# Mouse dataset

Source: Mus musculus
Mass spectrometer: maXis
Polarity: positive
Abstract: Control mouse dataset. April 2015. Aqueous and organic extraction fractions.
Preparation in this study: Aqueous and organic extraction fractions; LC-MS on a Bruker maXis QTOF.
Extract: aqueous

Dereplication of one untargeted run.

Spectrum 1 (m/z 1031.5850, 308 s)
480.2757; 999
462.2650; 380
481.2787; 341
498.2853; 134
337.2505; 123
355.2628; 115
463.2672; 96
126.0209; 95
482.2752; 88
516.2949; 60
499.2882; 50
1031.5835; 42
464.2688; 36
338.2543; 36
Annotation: Ion formula C52H91N2O14S2+; adduct and structure open. Class: Steroids and steroid derivatives. Confidence 1.00.
Fragment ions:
  1031.5835 = C52H91N2O14S2+ precursor
  126.0209 = C2H8NO3S+
Candidates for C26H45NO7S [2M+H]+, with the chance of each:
  taurohyocholic acid, CC(CCC(=O)NCCS(=O)(=O)O)C1CCC2C3C(O)C(O)C4CC(O)CCC4(C)C3CCC12C (30%)
  not listed (70%)

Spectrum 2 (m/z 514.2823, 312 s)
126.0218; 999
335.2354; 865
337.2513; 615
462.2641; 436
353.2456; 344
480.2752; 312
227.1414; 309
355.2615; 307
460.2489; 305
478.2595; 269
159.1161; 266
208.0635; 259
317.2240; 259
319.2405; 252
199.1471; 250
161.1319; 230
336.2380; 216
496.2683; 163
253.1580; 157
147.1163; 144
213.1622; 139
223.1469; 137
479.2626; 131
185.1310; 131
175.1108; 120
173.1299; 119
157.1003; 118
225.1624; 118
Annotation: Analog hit: taurohyocholic acid | CC(CCC(=O)NCCS(=O)(=O)O)C1CCC2C3C(O)C(O)C4CC(O)CCC4(C)C3CCC12C | [M+H-H2O]+ | delta +15.9949 | +O. That gives C26H44NO7S+. The link is tentative.
Fragment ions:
  496.2683 = C26H42NO6S+ (H2O lost)
  478.2595 = C26H40NO5S+ (2 H2O lost)
  355.2615 = C24H35O2+
  353.2456 = C24H33O2+
  337.2513 = C24H33O+
  335.2354 = C24H31O+
  319.2405 = C24H31+
  227.1414 = C16H19O+
  225.1624 = C17H21+
  223.1469 = C17H19+
  213.1622 = C16H21+
  208.0635 = C7H14NO4S+
  199.1471 = C15H19+
  185.1310 = C14H17+
  175.1108 = C12H15O+
  161.1319 = C12H17+
  159.1161 = C12H15+
  157.1003 = C12H13+
  147.1163 = C11H15+
  126.0218 = C2H8NO3S+

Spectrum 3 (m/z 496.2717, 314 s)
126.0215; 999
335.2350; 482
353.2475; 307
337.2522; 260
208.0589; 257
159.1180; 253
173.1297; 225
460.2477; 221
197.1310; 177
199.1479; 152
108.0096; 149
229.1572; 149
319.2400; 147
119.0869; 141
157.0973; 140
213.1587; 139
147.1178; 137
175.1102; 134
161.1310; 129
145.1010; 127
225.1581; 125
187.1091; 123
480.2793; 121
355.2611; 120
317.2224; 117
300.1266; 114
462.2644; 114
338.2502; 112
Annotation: Level 3: related to the [M+H-H2O]+ ion of taurohyocholic acid, CC(CCC(=O)NCCS(=O)(=O)O)C1CCC2C3C(O)C(O)C4CC(O)CCC4(C)C3CCC12C, with -H2 (-2.0157 Da). That gives C26H42NO6S+. The formula is firmer than the structure. Co-elutes with 2, which gives this ion as a fragment: possibly formed in the source.
Fragment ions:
  460.2477 = C26H38NO4S+ (2 H2O lost)
  355.2611 = C24H35O2+
  335.2350 = C24H31O+
  319.2400 = C24H31+
  317.2224 = C24H29+
  300.1266 = C14H22NO4S+
  229.1572 = C16H21O+
  208.0589 = C10H10NO4+
  199.1479 = C15H19+
  197.1310 = C15H17+
  175.1102 = C12H15O+
  161.1310 = C12H17+
  147.1178 = C11H15+
  145.1010 = C11H13+
  126.0215 = C2H8NO3S+

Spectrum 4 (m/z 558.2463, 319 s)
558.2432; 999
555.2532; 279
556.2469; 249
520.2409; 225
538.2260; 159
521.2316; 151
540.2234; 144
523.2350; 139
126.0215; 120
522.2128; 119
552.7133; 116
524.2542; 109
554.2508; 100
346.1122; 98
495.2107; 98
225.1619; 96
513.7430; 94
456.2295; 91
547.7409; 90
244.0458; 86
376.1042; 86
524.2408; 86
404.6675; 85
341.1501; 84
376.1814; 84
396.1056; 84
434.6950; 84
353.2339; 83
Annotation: Not annotated.

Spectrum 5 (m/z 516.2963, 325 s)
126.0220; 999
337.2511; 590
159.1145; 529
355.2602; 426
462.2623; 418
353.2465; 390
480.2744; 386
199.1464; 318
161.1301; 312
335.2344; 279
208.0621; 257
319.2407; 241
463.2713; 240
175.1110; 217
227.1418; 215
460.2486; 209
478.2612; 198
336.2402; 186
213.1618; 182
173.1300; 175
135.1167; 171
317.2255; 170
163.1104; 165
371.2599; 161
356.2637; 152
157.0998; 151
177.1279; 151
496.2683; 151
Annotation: Likely formula C26H45NO7S ([M+H]+, ion C26H46NO7S+). Class: Steroids and steroid derivatives. Confidence 0.93.
Fragment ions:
  480.2744 = C26H42NO5S+ (2 H2O lost)
  463.2713 = C23H43O7S+ (C3H3N lost)
  355.2602 = C24H35O2+
  337.2511 = C24H33O+
  336.2402 = C16H34NO6+
  335.2344 = C24H31O+
  319.2407 = C24H31+
  227.1418 = C16H19O+
  213.1618 = C16H21+
  208.0621 = C7H14NO4S+
  199.1464 = C15H19+
  177.1279 = C12H17O+
  175.1110 = C12H15O+
  163.1104 = C11H15O+
  157.0998 = C12H13+
  135.1167 = C10H15+
  126.0220 = C2H8NO3S+
Candidates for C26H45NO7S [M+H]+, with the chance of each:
  taurohyocholic acid, CC(CCC(=O)NCCS(=O)(=O)O)C1CCC2C3C(O)C(O)C4CC(O)CCC4(C)C3CCC12C (30%)
  CC(CCC(=O)NCCS(=O)(=O)O)C1CCC2C3(O)CCC4CC(O)CCC4(C)C3CC(O)C12C (5%)
  CC(CCC(=O)NCCS(=O)(=O)O)C1CCC2C3CC(O)C4CC(O)CCC4(C)C3CC(O)C12C (3%)
  not listed (62%)

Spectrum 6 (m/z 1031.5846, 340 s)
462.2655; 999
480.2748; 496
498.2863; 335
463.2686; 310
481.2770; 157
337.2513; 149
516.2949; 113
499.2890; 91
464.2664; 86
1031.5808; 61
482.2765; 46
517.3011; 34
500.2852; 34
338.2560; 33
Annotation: Ion formula C52H91N2O14S2+; adduct and structure open. Class: Steroids and steroid derivatives. Confidence 1.00.

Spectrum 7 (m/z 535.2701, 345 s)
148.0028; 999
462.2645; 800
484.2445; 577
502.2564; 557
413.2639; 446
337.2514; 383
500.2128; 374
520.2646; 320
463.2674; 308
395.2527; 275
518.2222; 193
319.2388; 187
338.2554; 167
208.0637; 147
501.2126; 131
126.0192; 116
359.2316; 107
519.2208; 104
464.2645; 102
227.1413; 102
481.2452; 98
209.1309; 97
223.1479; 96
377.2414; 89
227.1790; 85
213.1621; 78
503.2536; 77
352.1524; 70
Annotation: No annotation.

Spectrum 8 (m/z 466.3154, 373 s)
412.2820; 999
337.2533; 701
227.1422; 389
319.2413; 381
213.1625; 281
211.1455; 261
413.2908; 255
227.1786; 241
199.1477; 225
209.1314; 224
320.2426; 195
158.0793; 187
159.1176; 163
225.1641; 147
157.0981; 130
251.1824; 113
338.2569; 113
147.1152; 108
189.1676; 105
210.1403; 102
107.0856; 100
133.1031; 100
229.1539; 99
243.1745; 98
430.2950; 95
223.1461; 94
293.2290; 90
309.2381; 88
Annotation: [M+H]+ of C26H43NO6. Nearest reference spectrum glycocholic acid, CC(CCC(=O)NCC(=O)O)C1CCC2C3C(O)CC4CC(O)CCC4(C)C3CC(O)C12C; the fit is partial, so an isomer is as likely.
Fragment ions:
  412.2820 = C26H38NO3+ (3 H2O lost)
  337.2533 = C24H33O+
  320.2426 = C16H34NO5+
  319.2413 = C24H31+
  293.2290 = C15H33O5+
  227.1786 = C17H23+
  227.1422 = C16H19O+
  225.1641 = C17H21+
  223.1461 = C17H19+
  213.1625 = C16H21+
  211.1455 = C16H19+
  209.1314 = C16H17+
  199.1477 = C15H19+
  159.1176 = C12H15+
  158.0793 = C7H12NO3+
  147.1152 = C11H15+
  107.0856 = C8H11+

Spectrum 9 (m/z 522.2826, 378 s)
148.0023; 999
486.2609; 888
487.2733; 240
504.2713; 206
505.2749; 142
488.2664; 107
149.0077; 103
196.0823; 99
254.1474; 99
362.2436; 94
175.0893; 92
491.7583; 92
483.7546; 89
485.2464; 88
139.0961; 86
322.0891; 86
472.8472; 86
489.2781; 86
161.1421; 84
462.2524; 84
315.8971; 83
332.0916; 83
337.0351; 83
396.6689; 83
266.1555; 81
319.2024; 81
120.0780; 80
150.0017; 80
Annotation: Ion formula C26H45NNaO6S+; adduct and structure open. Class: Steroids and steroid derivatives. Confidence 1.00.
Fragment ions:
  504.2713 = C26H43NNaO5S+ (H2O lost)
  196.0823 = C6H14NO6+
  120.0780 = C6H11NNa+
Candidates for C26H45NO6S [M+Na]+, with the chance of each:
  Taurodeoxycholic acid, CC(CCC(=O)NCCS(=O)(=O)O)C1CCC2C3CCC4CC(O)CCC4(C)C3CC(O)C12C (20%)
  Taurochenodeoxycholic acid, CC(CCC(=O)NCCS(=O)(=O)O)C1CCC2C3C(O)CC4CC(O)CCC4(C)C3CCC12C (4%)
  not listed (76%)

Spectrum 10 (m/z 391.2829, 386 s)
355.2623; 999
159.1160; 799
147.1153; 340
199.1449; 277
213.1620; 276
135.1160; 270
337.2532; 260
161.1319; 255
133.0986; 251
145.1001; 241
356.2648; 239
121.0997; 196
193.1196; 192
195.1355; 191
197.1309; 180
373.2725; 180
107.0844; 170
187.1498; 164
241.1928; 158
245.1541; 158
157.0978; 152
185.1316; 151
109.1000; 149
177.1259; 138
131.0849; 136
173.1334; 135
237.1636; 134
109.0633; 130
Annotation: Ion formula C24H39O4+; adduct and structure open. Class: Steroids and steroid derivatives. Confidence 1.00.
Fragment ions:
  373.2725 = C24H37O3+ (H2O lost)
  355.2623 = C24H35O2+ (2 H2O lost)
  337.2532 = C24H33O+ (3 H2O lost)
  245.1541 = C16H21O2+
  241.1928 = C18H25+
  213.1620 = C16H21+
  197.1309 = C15H17+
  195.1355 = C12H19O2+
  185.1316 = C14H17+
  177.1259 = C12H17O+
  173.1334 = C13H17+
  161.1319 = C12H17+
  159.1160 = C12H15+
  147.1153 = C11H15+
  145.1001 = C11H13+
  135.1160 = C10H15+
  131.0849 = C10H11+
  121.0997 = C9H13+
  109.1000 = C8H13+
  109.0633 = C7H9O+
  107.0844 = C8H11+

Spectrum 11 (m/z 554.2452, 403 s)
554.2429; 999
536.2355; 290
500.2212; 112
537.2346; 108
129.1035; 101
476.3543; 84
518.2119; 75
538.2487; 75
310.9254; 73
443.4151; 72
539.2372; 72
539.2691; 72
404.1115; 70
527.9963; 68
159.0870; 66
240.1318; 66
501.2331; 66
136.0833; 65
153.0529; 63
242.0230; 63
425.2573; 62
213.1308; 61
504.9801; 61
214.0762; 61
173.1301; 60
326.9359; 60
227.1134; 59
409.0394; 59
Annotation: Best formula C26H29F2N9O3 as [M+H]+; not identified further.
Fragment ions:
  554.2429 = C26H30F2N9O3+ precursor
  536.2355 = C26H28F2N9O2+ (H2O lost)
  501.2331 = C26H29N8O3+ (HF2N lost)
  500.2212 = C24H28F2N7O3+ (C2H2N2 lost)
  159.0870 = C5H11N4O2+

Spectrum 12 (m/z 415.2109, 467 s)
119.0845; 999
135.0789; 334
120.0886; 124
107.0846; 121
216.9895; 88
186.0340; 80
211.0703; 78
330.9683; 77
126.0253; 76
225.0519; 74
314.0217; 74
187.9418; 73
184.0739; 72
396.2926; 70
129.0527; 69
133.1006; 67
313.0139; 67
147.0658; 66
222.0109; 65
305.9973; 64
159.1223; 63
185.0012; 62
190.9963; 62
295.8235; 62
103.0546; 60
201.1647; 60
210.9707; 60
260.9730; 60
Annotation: Ion formula C24H31O6+; adduct and structure open. Confidence 0.93.
Fragment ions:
  225.0519 = C14H9O3+
  201.1647 = C15H21+
  147.0658 = C6H11O4+
  135.0789 = C9H11O+
  133.1006 = C10H13+
  129.0527 = C6H9O3+
  119.0845 = C9H11+
  107.0846 = C8H11+
  103.0546 = C8H7+

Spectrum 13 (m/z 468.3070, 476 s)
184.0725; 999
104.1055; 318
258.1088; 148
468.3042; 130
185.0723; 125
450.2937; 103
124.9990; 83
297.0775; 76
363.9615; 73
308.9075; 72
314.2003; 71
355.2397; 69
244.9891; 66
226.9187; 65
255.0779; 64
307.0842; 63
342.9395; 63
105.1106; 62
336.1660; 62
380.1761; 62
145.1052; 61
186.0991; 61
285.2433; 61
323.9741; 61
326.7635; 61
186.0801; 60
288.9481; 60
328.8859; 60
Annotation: lysophosphatidylcholine; LPC 14:0; C22H46NO7P; [M+H]+.
Fragment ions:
  468.3042 = C22H47NO7P+ precursor
  450.2937 = C22H45NO6P+ (H2O lost)
  355.2397 = C20H36O3P+
  285.2433 = C17H33O3+
  258.1088 = C8H21NO6P+
  124.9990 = C2H6O4P+
  104.1055 = C5H14NO+

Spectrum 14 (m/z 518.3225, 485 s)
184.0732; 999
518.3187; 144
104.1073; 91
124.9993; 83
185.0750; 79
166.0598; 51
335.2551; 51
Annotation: LPC 18:3, C26H48NO7P, [M+H]+; lysophosphatidylcholine by its class-specific fragments.
Fragment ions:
  518.3187 = C26H49NO7P+ precursor
  335.2551 = C21H35O3+
  124.9993 = C2H6O4P+
  104.1073 = C5H14NO+

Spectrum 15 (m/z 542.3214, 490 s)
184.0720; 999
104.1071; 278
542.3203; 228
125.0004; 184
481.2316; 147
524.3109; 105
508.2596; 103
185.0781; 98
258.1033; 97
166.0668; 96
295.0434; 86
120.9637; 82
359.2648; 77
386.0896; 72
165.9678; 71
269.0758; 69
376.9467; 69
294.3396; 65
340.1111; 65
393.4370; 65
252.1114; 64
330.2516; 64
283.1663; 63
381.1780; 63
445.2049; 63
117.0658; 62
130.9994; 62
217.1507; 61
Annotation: Lipid: LPC 20:5 (C28H48NO7P, [M+H]+).
Fragment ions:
  542.3203 = C28H49NO7P+ precursor
  524.3109 = C28H47NO6P+ (H2O lost)
  381.1780 = C20H30O5P+
  269.0758 = C9H18O7P+
  125.0004 = C2H6O4P+
  104.1071 = C5H14NO+

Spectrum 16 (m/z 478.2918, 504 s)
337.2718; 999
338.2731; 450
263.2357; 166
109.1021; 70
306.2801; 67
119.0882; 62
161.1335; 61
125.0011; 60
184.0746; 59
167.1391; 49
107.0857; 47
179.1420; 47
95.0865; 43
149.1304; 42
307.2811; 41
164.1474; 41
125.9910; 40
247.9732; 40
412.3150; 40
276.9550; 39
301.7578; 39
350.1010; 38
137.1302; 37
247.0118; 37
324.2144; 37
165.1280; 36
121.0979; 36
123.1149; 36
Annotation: Ion formula C23H45NO7P+; adduct and structure open. Class: Glycerophospholipids. Confidence 0.99.
Fragment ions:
  337.2718 = C21H37O3+
  306.2801 = C20H36NO+
  263.2357 = C18H31O+
  179.1420 = C12H19O+
  161.1335 = C12H17+
  149.1304 = C11H17+
  109.1021 = C8H13+
  107.0857 = C8H11+
  95.0865 = C7H11+

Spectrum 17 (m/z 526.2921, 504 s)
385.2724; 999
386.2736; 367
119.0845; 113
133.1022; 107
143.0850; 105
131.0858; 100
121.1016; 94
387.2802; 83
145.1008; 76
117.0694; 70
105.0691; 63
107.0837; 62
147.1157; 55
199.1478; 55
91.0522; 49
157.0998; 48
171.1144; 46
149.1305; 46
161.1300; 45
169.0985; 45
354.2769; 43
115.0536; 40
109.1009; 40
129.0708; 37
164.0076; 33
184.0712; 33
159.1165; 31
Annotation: Level 3: LPE 22:6 | C27H44NO7P | [M+H]+. Double-bond position and branching are not determined.
Fragment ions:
  385.2724 = C25H37O3+
  199.1478 = C15H19+
  169.0985 = C6H18O3P+
  157.0998 = C12H13+
  149.1305 = C11H17+
  147.1157 = C11H15+
  145.1008 = C11H13+
  143.0850 = C11H11+
  133.1022 = C10H13+
  131.0858 = C10H11+
  121.1016 = C9H13+
  119.0845 = C9H11+
  117.0694 = C9H9+
  115.0536 = C9H7+
  107.0837 = C8H11+
  105.0691 = C8H9+

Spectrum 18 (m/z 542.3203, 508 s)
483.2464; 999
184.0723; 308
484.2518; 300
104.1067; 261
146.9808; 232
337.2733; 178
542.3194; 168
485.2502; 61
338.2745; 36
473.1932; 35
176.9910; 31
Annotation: Likely formula C26H50NO7P ([M+Na]+, ion C26H50NNaO7P+). Class: Glycerophospholipids. Confidence 0.98.
Fragment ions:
  542.3194 = C26H50NNaO7P+ precursor
  483.2464 = C23H41NaO7P+ (C3H9N lost)
  146.9808 = C2H5NaO4P+
  104.1067 = C5H14NO+

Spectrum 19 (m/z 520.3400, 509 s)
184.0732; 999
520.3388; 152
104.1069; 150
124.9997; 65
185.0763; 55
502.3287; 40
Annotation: Fragments are those of a lysophosphatidylcholine. Mass fits LPC 18:2, C26H50NO7P, as [M+H]+. The chain is known only by its carbons and double bonds.
Fragment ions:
  520.3388 = C26H51NO7P+ precursor
  502.3287 = C26H49NO6P+ (H2O lost)
  124.9997 = C2H6O4P+
  104.1069 = C5H14NO+

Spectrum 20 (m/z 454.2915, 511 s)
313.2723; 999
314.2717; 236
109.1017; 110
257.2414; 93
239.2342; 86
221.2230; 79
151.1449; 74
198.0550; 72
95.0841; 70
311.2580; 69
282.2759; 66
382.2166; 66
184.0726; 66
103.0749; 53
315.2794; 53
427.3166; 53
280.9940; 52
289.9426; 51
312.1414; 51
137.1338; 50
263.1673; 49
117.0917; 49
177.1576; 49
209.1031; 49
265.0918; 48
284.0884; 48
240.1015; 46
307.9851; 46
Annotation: Ion formula C21H45NO7P+; adduct and structure open. Confidence 0.97.
Fragment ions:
  313.2723 = C19H37O3+
  311.2580 = C19H35O3+
  284.0884 = C9H19NO7P+
  282.2759 = C18H36NO+
  239.2342 = C16H31O+
  117.0917 = C6H13O2+
  109.1017 = C8H13+
  103.0749 = C5H11O2+
  95.0841 = C7H11+

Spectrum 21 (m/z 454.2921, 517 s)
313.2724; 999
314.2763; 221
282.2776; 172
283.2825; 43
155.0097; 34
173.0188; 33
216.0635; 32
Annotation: LPE 16:0, C21H44NO7P, [M+H]+; lysophosphatidylethanolamine by its class-specific fragments.
Fragment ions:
  313.2724 = C19H37O3+
  282.2776 = C18H36NO+

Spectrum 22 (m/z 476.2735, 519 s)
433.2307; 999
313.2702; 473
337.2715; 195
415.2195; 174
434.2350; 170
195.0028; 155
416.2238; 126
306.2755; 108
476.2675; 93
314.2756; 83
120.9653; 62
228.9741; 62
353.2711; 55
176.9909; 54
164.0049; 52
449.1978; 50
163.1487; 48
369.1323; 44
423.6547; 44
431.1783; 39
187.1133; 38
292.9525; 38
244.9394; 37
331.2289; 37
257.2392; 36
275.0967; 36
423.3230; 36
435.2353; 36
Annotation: Tentative: LPE 16:0 (C21H44NO7P, [M+Na]+). (lysophosphatidylethanolamine).
Fragment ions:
  476.2675 = C21H44NNaO7P+ precursor
  433.2307 = C19H39NaO7P+ (C2H5N lost)
  415.2195 = C19H37NaO6P+ (C2H7NO lost)
  313.2702 = C19H37O3+
  176.9909 = C3H7NaO5P+
